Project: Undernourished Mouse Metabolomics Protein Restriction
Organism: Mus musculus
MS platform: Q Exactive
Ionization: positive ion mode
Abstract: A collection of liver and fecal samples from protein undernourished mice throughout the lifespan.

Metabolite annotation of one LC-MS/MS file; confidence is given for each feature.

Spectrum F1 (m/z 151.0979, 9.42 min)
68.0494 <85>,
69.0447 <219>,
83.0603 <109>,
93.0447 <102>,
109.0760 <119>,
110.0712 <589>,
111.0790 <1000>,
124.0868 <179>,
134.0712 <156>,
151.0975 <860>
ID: Composition C7H11N4+; not identified further. Estimated probability 0.99.
Annotated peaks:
- 68.0494 C4H6N+ (C3H5N3 lost)
- 69.0447 C3H5N2+ (C4H6N2 lost)
- 83.0603 C4H7N2+ (C3H4N2 lost)
- 93.0447 C5H5N2+ (C2H6N2 lost)
- 109.0760 C6H9N2+ (CH2N2 lost)
- 110.0712 C5H8N3+ (C2H3N lost)
- 124.0868 C6H10N3+ (HCN lost)
- 134.0712 C7H8N3+ (NH3 lost)
- 151.0975 C7H11N4+ precursor

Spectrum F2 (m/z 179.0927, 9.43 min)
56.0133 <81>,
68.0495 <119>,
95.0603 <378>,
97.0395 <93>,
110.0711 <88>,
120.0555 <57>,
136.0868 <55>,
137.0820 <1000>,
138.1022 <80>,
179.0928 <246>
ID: Ion formula probably C8H11N4O+. Estimated probability 0.57.
Annotated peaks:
- 56.0133 C2H2NO+ (C6H9N3 lost)
- 68.0495 C4H6N+ (C4H5N3O lost)
- 95.0603 C5H7N2+ (C3H4N2O lost)
- 97.0395 C4H5N2O+ (C4H6N2 lost)
- 110.0711 C5H8N3+ (C3H3NO lost)
- 120.0555 C6H6N3+ (C2H5NO lost)
- 136.0868 C7H10N3+ (HNCO lost)
- 137.0820 C6H9N4+ (C2H2O lost)
- 179.0928 C8H11N4O+ precursor

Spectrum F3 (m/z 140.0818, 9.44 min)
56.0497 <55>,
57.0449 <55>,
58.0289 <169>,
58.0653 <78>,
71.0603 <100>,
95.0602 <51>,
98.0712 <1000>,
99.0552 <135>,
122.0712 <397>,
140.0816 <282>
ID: Likely formula C6H9N3O ([M+H]+, ion C6H10N3O+). Estimated probability 0.85.
Annotated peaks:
- 56.0497 C3H6N+ (C3H4N2O lost)
- 57.0449 C2H5N2+ (C4H5NO lost)
- 58.0289 C2H4NO+ (C4H6N2 lost)
- 58.0653 C3H8N+ (C3H2N2O lost)
- 71.0603 C3H7N2+ (C3H3NO lost)
- 95.0602 C5H7N2+ (CH3NO lost)
- 98.0712 C4H8N3+ (C2H2O lost)
- 99.0552 C4H7N2O+ (C2H3N lost)
- 122.0712 C6H8N3+ (H2O lost)
- 140.0816 C6H10N3O+ precursor

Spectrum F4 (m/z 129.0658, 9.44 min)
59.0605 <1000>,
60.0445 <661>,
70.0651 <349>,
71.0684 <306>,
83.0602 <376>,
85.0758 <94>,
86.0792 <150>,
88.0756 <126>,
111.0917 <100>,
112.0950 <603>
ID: Composition C5H9N2O2+; not identified further. Estimated probability 0.99.
Annotated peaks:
- 59.0605 C2H7N2+ (C3H2O2 lost)
- 60.0445 C2H6NO+ (C3H3NO lost)
- 70.0651 C4H8N+ (CHNO2 lost)
- 83.0602 C4H7N2+ (CH2O2 lost)
- 85.0758 C4H9N2+ (CO2 lost)

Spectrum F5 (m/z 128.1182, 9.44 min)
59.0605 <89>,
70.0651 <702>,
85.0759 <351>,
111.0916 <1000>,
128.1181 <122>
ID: Composition C6H14N3+; not identified further. Estimated probability 1.00.
Annotated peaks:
- 59.0605 C2H7N2+ (C4H7N lost)
- 70.0651 C4H8N+ (C2H6N2 lost)
- 85.0759 C4H9N2+ (C2H5N lost)
- 111.0916 C6H11N2+ (NH3 lost)
- 128.1181 C6H14N3+ precursor
Ranked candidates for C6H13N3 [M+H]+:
- 2-(2-methyl-4,5-dihydroimidazol-1-yl)ethanamine, CC1=NCCN1CCN: 0.10
- other: 0.90

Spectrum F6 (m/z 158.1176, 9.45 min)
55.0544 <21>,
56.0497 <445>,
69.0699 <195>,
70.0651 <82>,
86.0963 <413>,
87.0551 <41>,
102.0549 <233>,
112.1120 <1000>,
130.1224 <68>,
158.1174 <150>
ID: Likely formula C8H15NO2 ([M+H]+, ion C8H16NO2+). Estimated probability 0.87.
Annotated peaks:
- 56.0497 C3H6N+ (C5H10O2 lost)
- 69.0699 C5H9+ (C3H7NO2 lost)
- 70.0651 C4H8N+ (C4H8O2 lost)
- 86.0963 C5H12N+ (C3H4O2 lost)
- 102.0549 C4H8NO2+ (C4H8 lost)
- 112.1120 C7H14N+ (CH2O2 lost)
- 130.1224 C7H16NO+ (CO lost)
- 158.1174 C8H16NO2+ precursor
Ranked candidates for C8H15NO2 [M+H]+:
- 2-(ethenylamino)-4-methylpentanoic acid, C=CNC(CC(C)C)C(=O)O: 0.13
- 2-methyl-4-(2-methylpropyl)-1,3-oxazolidin-5-one, CC(C)CC1NC(C)OC1=O: 0.04
- other: 0.83

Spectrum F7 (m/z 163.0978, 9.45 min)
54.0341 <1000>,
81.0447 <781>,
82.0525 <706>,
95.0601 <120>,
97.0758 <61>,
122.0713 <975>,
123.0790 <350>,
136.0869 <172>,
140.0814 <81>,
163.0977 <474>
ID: Composition C8H11N4+; not identified further. Estimated probability 1.00.
Annotated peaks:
- 54.0341 C3H4N+ (C5H7N3 lost)
- 81.0447 C4H5N2+ (C4H6N2 lost)
- 95.0601 C5H7N2+ (C3H4N2 lost)
- 97.0758 C5H9N2+ (C3H2N2 lost)
- 122.0713 C6H8N3+ (C2H3N lost)
- 123.0790 C6H9N3+•
- 136.0869 C7H10N3+ (HCN lost)
- 163.0977 C8H11N4+ precursor

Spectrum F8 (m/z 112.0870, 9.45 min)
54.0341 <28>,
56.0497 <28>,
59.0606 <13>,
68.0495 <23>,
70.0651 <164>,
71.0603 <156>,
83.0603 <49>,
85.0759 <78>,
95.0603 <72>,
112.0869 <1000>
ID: Composition C5H10N3+; not identified further. Estimated probability 1.00.
Annotated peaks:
- 54.0341 C3H4N+ (C2H6N2 lost)
- 56.0497 C3H6N+ (C2H4N2 lost)
- 59.0606 C2H7N2+ (C3H3N lost)
- 68.0495 C4H6N+ (CH4N2 lost)
- 70.0651 C4H8N+ (CH2N2 lost)
- 71.0603 C3H7N2+ (C2H3N lost)
- 83.0603 C4H7N2+ (CH3N lost)
- 85.0759 C4H9N2+ (HCN lost)
- 95.0603 C5H7N2+ (NH3 lost)
- 112.0869 C5H10N3+ precursor

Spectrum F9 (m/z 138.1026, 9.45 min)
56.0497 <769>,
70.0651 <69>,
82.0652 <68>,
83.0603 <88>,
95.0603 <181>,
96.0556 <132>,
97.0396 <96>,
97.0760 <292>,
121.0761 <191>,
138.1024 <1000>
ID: Composition C7H12N3+; not identified further. Estimated probability 1.00.
Annotated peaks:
- 56.0497 C3H6N+ (C4H6N2 lost)
- 70.0651 C4H8N+ (C3H4N2 lost)
- 82.0652 C5H8N+ (C2H4N2 lost)
- 83.0603 C4H7N2+ (C3H5N lost)
- 95.0603 C5H7N2+ (C2H5N lost)
- 96.0556 C4H6N3+ (C3H6 lost)
- 97.0760 C5H9N2+ (C2H3N lost)
- 121.0761 C7H9N2+ (NH3 lost)
- 138.1024 C7H12N3+ precursor

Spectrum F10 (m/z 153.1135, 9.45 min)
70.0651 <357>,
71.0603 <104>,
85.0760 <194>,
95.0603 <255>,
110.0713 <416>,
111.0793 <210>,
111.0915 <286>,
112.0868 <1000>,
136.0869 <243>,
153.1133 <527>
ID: Composition C7H13N4+; not identified further. Estimated probability 1.00.
Annotated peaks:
- 70.0651 C4H8N+ (C3H5N3 lost)
- 71.0603 C3H7N2+ (C4H6N2 lost)
- 85.0760 C4H9N2+ (C3H4N2 lost)
- 95.0603 C5H7N2+ (C2H6N2 lost)
- 110.0713 C5H8N3+ (C2H5N lost)
- 111.0915 C6H11N2+ (CH2N2 lost)
- 112.0868 C5H10N3+ (C2H3N lost)
- 136.0869 C7H10N3+ (NH3 lost)
- 153.1133 C7H13N4+ precursor

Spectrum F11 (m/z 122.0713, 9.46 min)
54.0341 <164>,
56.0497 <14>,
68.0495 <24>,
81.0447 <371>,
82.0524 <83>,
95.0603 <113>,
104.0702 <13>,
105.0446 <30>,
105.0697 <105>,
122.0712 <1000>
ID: Composition C6H8N3+; not identified further. Estimated probability 1.00.
Annotated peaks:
- 54.0341 C3H4N+ (C3H4N2 lost)
- 68.0495 C4H6N+ (C2H2N2 lost)
- 81.0447 C4H5N2+ (C2H3N lost)
- 95.0603 C5H7N2+ (HCN lost)
- 105.0446 C6H5N2+ (NH3 lost)
- 122.0712 C6H8N3+ precursor

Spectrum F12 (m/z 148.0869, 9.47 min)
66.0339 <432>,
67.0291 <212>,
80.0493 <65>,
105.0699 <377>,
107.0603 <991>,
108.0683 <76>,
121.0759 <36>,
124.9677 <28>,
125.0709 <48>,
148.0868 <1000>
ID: Composition C8H10N3+; not identified further. Estimated probability 1.00.
Annotated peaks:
- 66.0339 C4H4N+ (C4H6N2 lost)
- 67.0291 C3H3N2+ (C5H7N lost)
- 80.0493 C5H6N+ (C3H4N2 lost)
- 107.0603 C6H7N2+ (C2H3N lost)
- 148.0868 C8H10N3+ precursor

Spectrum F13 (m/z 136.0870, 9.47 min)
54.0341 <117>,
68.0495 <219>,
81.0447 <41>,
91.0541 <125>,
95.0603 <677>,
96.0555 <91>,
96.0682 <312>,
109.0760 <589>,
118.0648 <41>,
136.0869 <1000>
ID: Composition C7H10N3+; not identified further. Estimated probability 1.00.
Annotated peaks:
- 54.0341 C3H4N+ (C4H6N2 lost)
- 68.0495 C4H6N+ (C3H4N2 lost)
- 81.0447 C4H5N2+ (C3H5N lost)
- 95.0603 C5H7N2+ (C2H3N lost)
- 96.0555 C4H6N3+ (C3H4 lost)
- 109.0760 C6H9N2+ (HCN lost)
- 136.0869 C7H10N3+ precursor

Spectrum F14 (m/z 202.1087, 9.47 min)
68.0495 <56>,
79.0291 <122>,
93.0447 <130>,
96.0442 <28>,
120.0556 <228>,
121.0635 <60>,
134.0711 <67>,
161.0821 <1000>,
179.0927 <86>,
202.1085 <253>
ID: Composition C10H12N5+; not identified further. Estimated probability 1.00.
Annotated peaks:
- 68.0495 C4H6N+ (C6H6N4 lost)
- 79.0291 C4H3N2+ (C6H9N3 lost)
- 93.0447 C5H5N2+ (C5H7N3 lost)
- 120.0556 C6H6N3+ (C4H6N2 lost)
- 134.0711 C7H8N3+ (C3H4N2 lost)
- 161.0821 C8H9N4+ (C2H3N lost)
- 202.1085 C10H12N5+ precursor

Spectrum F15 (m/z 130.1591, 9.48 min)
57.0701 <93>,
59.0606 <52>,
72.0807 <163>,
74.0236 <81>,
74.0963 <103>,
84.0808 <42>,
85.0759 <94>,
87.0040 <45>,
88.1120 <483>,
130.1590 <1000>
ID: Composition C8H20N+; not identified further. Estimated probability 1.00.
Annotated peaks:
- 57.0701 C4H9+ (C4H11N lost)
- 72.0807 C4H10N+ (C4H10 lost)
- 74.0963 C4H12N+ (C4H8 lost)
- 88.1120 C5H14N+ (C3H6 lost)
- 130.1590 C8H20N+ precursor

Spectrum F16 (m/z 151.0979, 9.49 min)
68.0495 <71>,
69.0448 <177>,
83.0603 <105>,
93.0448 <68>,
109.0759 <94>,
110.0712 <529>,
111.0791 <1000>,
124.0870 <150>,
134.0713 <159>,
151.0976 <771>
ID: Composition C7H11N4+; not identified further. Estimated probability 0.99.
Annotated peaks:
- 68.0495 C4H6N+ (C3H5N3 lost)
- 69.0448 C3H5N2+ (C4H6N2 lost)
- 83.0603 C4H7N2+ (C3H4N2 lost)
- 93.0448 C5H5N2+ (C2H6N2 lost)
- 109.0759 C6H9N2+ (CH2N2 lost)
- 110.0712 C5H8N3+ (C2H3N lost)
- 124.0870 C6H10N3+ (HCN lost)
- 134.0713 C7H8N3+ (NH3 lost)
- 151.0976 C7H11N4+ precursor

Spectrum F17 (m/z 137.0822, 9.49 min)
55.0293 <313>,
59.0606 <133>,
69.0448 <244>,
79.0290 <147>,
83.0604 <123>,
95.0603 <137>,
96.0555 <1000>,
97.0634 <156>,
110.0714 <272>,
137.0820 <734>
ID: Composition C6H9N4+; not identified further. Estimated probability 0.99.
Annotated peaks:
- 55.0293 C2H3N2+ (C4H6N2 lost)
- 59.0606 C2H7N2+ (C4H2N2 lost)
- 69.0448 C3H5N2+ (C3H4N2 lost)
- 79.0290 C4H3N2+ (C2H6N2 lost)
- 83.0604 C4H7N2+ (C2H2N2 lost)
- 95.0603 C5H7N2+ (CH2N2 lost)
- 96.0555 C4H6N3+ (C2H3N lost)
- 110.0714 C5H8N3+ (HCN lost)
- 137.0820 C6H9N4+ precursor

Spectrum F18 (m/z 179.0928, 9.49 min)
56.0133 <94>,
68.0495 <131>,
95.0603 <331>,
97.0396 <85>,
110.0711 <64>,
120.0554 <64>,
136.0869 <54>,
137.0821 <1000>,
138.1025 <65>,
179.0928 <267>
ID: Composition C8H11N4O+; not identified further. Estimated probability 1.00.
Annotated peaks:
- 56.0133 C2H2NO+ (C6H9N3 lost)
- 68.0495 C4H6N+ (C4H5N3O lost)
- 95.0603 C5H7N2+ (C3H4N2O lost)
- 97.0396 C4H5N2O+ (C4H6N2 lost)
- 110.0711 C5H8N3+ (C3H3NO lost)
- 120.0554 C6H6N3+ (C2H5NO lost)
- 136.0869 C7H10N3+ (HNCO lost)
- 137.0821 C6H9N4+ (C2H2O lost)
- 179.0928 C8H11N4O+ precursor

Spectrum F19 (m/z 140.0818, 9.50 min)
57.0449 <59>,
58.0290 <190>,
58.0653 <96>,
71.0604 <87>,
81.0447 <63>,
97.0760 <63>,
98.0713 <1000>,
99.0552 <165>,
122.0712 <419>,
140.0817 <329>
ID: Likely formula C6H9N3O ([M+H]+, ion C6H10N3O+). Estimated probability 0.85.
Annotated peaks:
- 57.0449 C2H5N2+ (C4H5NO lost)
- 58.0290 C2H4NO+ (C4H6N2 lost)
- 58.0653 C3H8N+ (C3H2N2O lost)
- 71.0604 C3H7N2+ (C3H3NO lost)
- 81.0447 C4H5N2+ (C2H5NO lost)
- 97.0760 C5H9N2+ (HNCO lost)
- 98.0713 C4H8N3+ (C2H2O lost)
- 99.0552 C4H7N2O+ (C2H3N lost)
- 122.0712 C6H8N3+ (H2O lost)
- 140.0817 C6H10N3O+ precursor

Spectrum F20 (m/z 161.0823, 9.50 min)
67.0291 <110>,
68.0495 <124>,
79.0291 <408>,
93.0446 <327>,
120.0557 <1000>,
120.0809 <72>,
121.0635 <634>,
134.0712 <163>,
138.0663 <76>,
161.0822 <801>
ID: Composition C8H9N4+; not identified further. Estimated probability 1.00.
Annotated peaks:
- 67.0291 C3H3N2+ (C5H6N2 lost)
- 68.0495 C4H6N+ (C4H3N3 lost)
- 79.0291 C4H3N2+ (C4H6N2 lost)
- 93.0446 C5H5N2+ (C3H4N2 lost)
- 120.0557 C6H6N3+ (C2H3N lost)
- 121.0635 C6H7N3+•
- 134.0712 C7H8N3+ (HCN lost)
- 161.0822 C8H9N4+ precursor

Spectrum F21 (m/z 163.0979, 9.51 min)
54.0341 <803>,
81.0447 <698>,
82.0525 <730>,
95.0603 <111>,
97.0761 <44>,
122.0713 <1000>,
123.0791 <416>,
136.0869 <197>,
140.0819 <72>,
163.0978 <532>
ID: Composition C8H11N4+; not identified further. Estimated probability 1.00.
Annotated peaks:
- 54.0341 C3H4N+ (C5H7N3 lost)
- 81.0447 C4H5N2+ (C4H6N2 lost)
- 95.0603 C5H7N2+ (C3H4N2 lost)
- 97.0761 C5H9N2+ (C3H2N2 lost)
- 122.0713 C6H8N3+ (C2H3N lost)
- 123.0791 C6H9N3+•
- 136.0869 C7H10N3+ (HCN lost)
- 163.0978 C8H11N4+ precursor

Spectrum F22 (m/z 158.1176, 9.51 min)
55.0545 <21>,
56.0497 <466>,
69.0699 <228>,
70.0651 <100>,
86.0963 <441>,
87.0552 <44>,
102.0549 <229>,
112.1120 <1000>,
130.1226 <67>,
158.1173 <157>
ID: Likely formula C8H15NO2 ([M+H]+, ion C8H16NO2+). Likely class: Carboxylic acids and derivatives. Estimated probability 0.87.
Annotated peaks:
- 56.0497 C3H6N+ (C5H10O2 lost)
- 69.0699 C5H9+ (C3H7NO2 lost)
- 70.0651 C4H8N+ (C4H8O2 lost)
- 86.0963 C5H12N+ (C3H4O2 lost)
- 102.0549 C4H8NO2+ (C4H8 lost)
- 112.1120 C7H14N+ (CH2O2 lost)
- 130.1226 C7H16NO+ (CO lost)
- 158.1173 C8H16NO2+ precursor
Ranked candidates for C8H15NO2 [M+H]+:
- 2-(ethenylamino)-4-methylpentanoic acid, C=CNC(CC(C)C)C(=O)O: 0.13
- 2-methyl-4-(2-methylpropyl)-1,3-oxazolidin-5-one, CC(C)CC1NC(C)OC1=O: 0.04
- other: 0.83

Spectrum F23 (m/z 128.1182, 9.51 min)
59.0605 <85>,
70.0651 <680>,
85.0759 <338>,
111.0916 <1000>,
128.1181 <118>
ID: Composition C6H14N3+; not identified further. Estimated probability 1.00.
Annotated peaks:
- 59.0605 C2H7N2+ (C4H7N lost)
- 70.0651 C4H8N+ (C2H6N2 lost)
- 85.0759 C4H9N2+ (C2H5N lost)
- 111.0916 C6H11N2+ (NH3 lost)
- 128.1181 C6H14N3+ precursor
Ranked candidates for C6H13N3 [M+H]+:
- 2-(2-methyl-4,5-dihydroimidazol-1-yl)ethanamine, CC1=NCCN1CCN: 0.10
- other: 0.90

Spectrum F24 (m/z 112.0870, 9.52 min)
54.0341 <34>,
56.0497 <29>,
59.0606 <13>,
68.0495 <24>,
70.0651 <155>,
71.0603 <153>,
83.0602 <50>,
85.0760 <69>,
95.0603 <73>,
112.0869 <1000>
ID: Composition C5H10N3+; not identified further. Estimated probability 1.00.
Annotated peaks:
- 54.0341 C3H4N+ (C2H6N2 lost)
- 56.0497 C3H6N+ (C2H4N2 lost)
- 59.0606 C2H7N2+ (C3H3N lost)
- 68.0495 C4H6N+ (CH4N2 lost)
- 70.0651 C4H8N+ (CH2N2 lost)
- 71.0603 C3H7N2+ (C2H3N lost)
- 83.0602 C4H7N2+ (CH3N lost)
- 85.0760 C4H9N2+ (HCN lost)
- 95.0603 C5H7N2+ (NH3 lost)
- 112.0869 C5H10N3+ precursor

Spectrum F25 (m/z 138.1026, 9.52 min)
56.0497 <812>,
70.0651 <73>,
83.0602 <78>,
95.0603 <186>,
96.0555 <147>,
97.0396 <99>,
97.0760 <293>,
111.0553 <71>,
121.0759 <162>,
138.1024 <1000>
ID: Composition C7H12N3+; not identified further. Estimated probability 1.00.
Annotated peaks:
- 56.0497 C3H6N+ (C4H6N2 lost)
- 70.0651 C4H8N+ (C3H4N2 lost)
- 83.0602 C4H7N2+ (C3H5N lost)
- 95.0603 C5H7N2+ (C2H5N lost)
- 96.0555 C4H6N3+ (C3H6 lost)
- 97.0760 C5H9N2+ (C2H3N lost)
- 121.0759 C7H9N2+ (NH3 lost)
- 138.1024 C7H12N3+ precursor

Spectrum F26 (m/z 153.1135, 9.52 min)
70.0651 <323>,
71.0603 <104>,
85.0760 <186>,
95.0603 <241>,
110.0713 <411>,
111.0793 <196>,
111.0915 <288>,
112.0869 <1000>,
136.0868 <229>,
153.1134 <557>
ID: Composition C7H13N4+; not identified further. Estimated probability 1.00.
Annotated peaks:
- 70.0651 C4H8N+ (C3H5N3 lost)
- 71.0603 C3H7N2+ (C4H6N2 lost)
- 85.0760 C4H9N2+ (C3H4N2 lost)
- 95.0603 C5H7N2+ (C2H6N2 lost)
- 110.0713 C5H8N3+ (C2H5N lost)
- 111.0915 C6H11N2+ (CH2N2 lost)
- 112.0869 C5H10N3+ (C2H3N lost)
- 136.0868 C7H10N3+ (NH3 lost)
- 153.1134 C7H13N4+ precursor

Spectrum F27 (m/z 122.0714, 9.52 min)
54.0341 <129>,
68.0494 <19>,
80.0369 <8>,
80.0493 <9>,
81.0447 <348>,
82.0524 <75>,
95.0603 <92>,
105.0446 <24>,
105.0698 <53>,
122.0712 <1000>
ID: Composition C6H8N3+; not identified further. Estimated probability 1.00.
Annotated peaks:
- 54.0341 C3H4N+ (C3H4N2 lost)
- 68.0494 C4H6N+ (C2H2N2 lost)
- 81.0447 C4H5N2+ (C2H3N lost)
- 95.0603 C5H7N2+ (HCN lost)
- 105.0446 C6H5N2+ (NH3 lost)
- 122.0712 C6H8N3+ precursor

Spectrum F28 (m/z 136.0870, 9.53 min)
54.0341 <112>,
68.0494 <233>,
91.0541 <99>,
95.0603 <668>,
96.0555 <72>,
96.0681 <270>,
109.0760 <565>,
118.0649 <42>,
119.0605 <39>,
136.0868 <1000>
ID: Composition C7H10N3+; not identified further. Estimated probability 1.00.
Annotated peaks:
- 54.0341 C3H4N+ (C4H6N2 lost)
- 68.0494 C4H6N+ (C3H4N2 lost)
- 95.0603 C5H7N2+ (C2H3N lost)
- 96.0555 C4H6N3+ (C3H4 lost)
- 109.0760 C6H9N2+ (HCN lost)
- 119.0605 C7H7N2+ (NH3 lost)
- 136.0868 C7H10N3+ precursor

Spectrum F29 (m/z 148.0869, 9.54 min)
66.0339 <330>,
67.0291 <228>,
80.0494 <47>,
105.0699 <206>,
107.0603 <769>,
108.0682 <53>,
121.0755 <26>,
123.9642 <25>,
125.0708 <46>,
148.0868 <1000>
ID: Composition C8H10N3+; not identified further. Estimated probability 1.00.
Annotated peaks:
- 66.0339 C4H4N+ (C4H6N2 lost)
- 67.0291 C3H3N2+ (C5H7N lost)
- 80.0494 C5H6N+ (C3H4N2 lost)
- 107.0603 C6H7N2+ (C2H3N lost)
- 148.0868 C8H10N3+ precursor

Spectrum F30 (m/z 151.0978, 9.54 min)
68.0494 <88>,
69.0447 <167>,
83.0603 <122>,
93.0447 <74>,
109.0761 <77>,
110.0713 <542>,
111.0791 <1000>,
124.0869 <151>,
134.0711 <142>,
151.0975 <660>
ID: Composition C7H11N4+; not identified further. Estimated probability 0.99.
Annotated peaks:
- 68.0494 C4H6N+ (C3H5N3 lost)
- 69.0447 C3H5N2+ (C4H6N2 lost)
- 83.0603 C4H7N2+ (C3H4N2 lost)
- 93.0447 C5H5N2+ (C2H6N2 lost)
- 109.0761 C6H9N2+ (CH2N2 lost)
- 110.0713 C5H8N3+ (C2H3N lost)
- 124.0869 C6H10N3+ (HCN lost)
- 134.0711 C7H8N3+ (NH3 lost)
- 151.0975 C7H11N4+ precursor
